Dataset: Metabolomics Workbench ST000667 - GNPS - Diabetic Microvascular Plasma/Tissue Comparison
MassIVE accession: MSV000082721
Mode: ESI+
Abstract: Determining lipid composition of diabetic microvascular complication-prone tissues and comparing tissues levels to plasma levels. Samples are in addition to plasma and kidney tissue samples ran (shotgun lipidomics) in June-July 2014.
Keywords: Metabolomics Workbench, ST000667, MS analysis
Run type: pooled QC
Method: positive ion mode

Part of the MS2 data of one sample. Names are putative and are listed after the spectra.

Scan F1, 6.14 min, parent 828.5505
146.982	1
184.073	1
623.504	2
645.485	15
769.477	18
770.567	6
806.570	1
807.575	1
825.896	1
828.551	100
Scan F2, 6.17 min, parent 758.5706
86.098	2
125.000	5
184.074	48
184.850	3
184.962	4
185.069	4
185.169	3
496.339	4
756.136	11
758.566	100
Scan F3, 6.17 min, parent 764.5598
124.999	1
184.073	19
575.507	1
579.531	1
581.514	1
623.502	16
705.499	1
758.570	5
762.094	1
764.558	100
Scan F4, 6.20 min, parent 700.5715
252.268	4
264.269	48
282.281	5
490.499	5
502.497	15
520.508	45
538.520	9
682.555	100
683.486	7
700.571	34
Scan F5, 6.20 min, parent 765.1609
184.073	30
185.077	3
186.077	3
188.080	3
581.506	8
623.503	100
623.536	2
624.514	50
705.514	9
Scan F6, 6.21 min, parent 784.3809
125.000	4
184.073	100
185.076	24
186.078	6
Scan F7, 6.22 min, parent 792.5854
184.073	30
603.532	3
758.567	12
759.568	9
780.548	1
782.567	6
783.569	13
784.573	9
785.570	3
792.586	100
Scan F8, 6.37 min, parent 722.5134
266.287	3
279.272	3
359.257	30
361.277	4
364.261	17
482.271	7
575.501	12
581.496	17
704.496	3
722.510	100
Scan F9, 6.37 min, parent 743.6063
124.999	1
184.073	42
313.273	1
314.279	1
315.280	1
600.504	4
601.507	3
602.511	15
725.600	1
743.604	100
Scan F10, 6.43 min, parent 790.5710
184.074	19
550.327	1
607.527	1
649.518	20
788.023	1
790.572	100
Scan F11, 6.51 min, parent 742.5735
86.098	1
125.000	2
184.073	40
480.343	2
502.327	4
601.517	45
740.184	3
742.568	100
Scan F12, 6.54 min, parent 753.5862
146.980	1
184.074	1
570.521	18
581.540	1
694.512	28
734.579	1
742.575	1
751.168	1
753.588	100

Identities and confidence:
F1 (828.5505): Likely formula C46H80NO8P ([M+Na]+, ion C46H80NNaO8P+). Class: Glycerophospholipids.
Annotated peaks: 769.477 C43H71NaO8P+; 828.551 C46H80NNaO8P+ (precursor)
F2 (758.5706): phosphatidylcholine; PC 34:2; C42H80NO8P; [M+H]+. Only the total of carbons and double bonds is known.
Annotated peaks: 125.000 C2H6O4P+; 184.074 C5H15NO4P+; 496.339 C24H51NO7P+; 758.566 C42H81NO8P+ (precursor)
F3 (764.5598): Level 3: PC O-36:6 | C44H78NO7P | [M+H]+. Sum composition; the individual chains are not resolved.
Annotated peaks: 184.073 C5H15NO4P+; 764.558 C44H79NO7P+ (precursor)
F4 (700.5715): HexCer 18:1;O2/16:0, C40H77NO8, [M+H]+; hexosylceramide by its class-specific fragments. Double-bond positions are not determined.
Annotated peaks: 264.269 C18H34N+; 282.281 C18H36NO+; 490.499 C33H64NO+; 502.497 C34H64NO+; 520.508 C34H66NO2+; 538.520 C34H68NO3+; 700.571 C40H78NO8+ (precursor)
F5 (765.1609): Unassigned.
F6 (784.3809): No confident match or formula.
F7 (792.5854): ether phosphatidylcholine; PC O-38:6; C46H82NO7P; [M+H]+. Sum composition; the individual chains are not resolved.
Annotated peaks: 184.073 C5H15NO4P+; 603.532 C39H71O4+; 792.586 C46H83NO7P+ (precursor)
F8 (722.5134): Ion formula C41H73NO7P+; adduct and structure open. Class: Glycerophospholipids.
Annotated peaks: 359.257 C23H35O3+; 361.277 C26H35N+•; 364.261 C18H39NO4P+; 575.501 C37H67O4+; 581.496 C39H65O3+; 722.510 C41H73NO7P+ (precursor)
F9 (743.6063): [M+H]+ of SM 37:2;O2, C42H83N2O6P (rule-based lipid annotation).
Annotated peaks: 184.073 C5H15NO4P+; 601.507 C34H70N2O4P+; 743.604 C42H84N2O6P+ (precursor)
F10 (790.5710): Level 3: PC O-38:7 | C46H80NO7P | [M+H]+. Sum composition; the individual chains are not resolved.
Annotated peaks: 184.074 C5H15NO4P+; 790.572 C46H81NO7P+ (precursor)
F11 (742.5735): ether phosphatidylcholine; PC O-34:3; C42H80NO7P; [M+H]+. Sum composition; the individual chains are not resolved.
Annotated peaks: 125.000 C2H6O4P+; 184.073 C5H15NO4P+; 480.343 C24H51NO6P+; 502.327 C26H49NO6P+; 601.517 C39H69O4+; 742.568 C42H81NO7P+ (precursor)
F12 (753.5862): [M+Na]+ of SM 36:1;O2, C41H83N2O6P.
Annotated peaks: 694.512 C38H74NNaO6P+; 753.588 C41H83N2NaO6P+ (precursor)
